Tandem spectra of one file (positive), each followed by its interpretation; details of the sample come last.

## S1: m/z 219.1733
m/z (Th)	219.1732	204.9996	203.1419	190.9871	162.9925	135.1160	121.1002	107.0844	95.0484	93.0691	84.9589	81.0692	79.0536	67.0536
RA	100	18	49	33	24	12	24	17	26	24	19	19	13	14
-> Ion formula C15H23O+; adduct and structure open. Eluted at 0.8 min.
Fragment ions: 219.1732 = C15H23O+ precursor | 203.1419 = C14H19O+ | 135.1160 = C10H15+ | 121.1002 = C9H13+ | 107.0844 = C8H11+ | 95.0484 = C6H7O+ | 93.0691 = C7H9+ | 81.0692 = C6H9+ | 79.0536 = C6H7+ | 67.0536 = C5H7+
Ranked candidates for C15H22O [M+H]+: 8% beta-Sinensal, C=CC(=C)CCC=C(C)CCC=C(C)C=O | 3% pentacyclo[7.4.1.14,13.02,7.06,12]pentadecan-9-ol, OC12CCC3C4CC5CC3C(C1)C(C5)C4C2 | 89% not listed

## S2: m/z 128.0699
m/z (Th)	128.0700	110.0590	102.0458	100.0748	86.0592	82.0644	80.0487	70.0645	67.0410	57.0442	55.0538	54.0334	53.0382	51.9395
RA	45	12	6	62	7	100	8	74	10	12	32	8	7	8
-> Unknown. Eluted at 0.8 min.

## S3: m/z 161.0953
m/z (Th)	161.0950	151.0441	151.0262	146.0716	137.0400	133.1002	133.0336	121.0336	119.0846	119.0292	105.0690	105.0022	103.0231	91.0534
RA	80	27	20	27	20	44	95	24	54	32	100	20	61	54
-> Ion formula C11H13O+; adduct and structure open. Eluted at 0.8 min.
Fragment ions: 161.0950 = C11H13O+ precursor | 146.0716 = C10H10O+• | 133.1002 = C10H13+ | 119.0846 = C9H11+ | 105.0690 = C8H9+ | 91.0534 = C7H7+

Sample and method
Organism or sample type: Homo sapiens
Instrument: Orbitrap Fusion Lumos
Study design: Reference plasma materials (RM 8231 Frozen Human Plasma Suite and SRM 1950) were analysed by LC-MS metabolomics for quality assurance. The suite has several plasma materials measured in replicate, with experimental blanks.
Run details: method: C18 HSS T3, positive mode; extract: cold ethanol protein precipitation; material: plasma (NIST SRM 1950)
Data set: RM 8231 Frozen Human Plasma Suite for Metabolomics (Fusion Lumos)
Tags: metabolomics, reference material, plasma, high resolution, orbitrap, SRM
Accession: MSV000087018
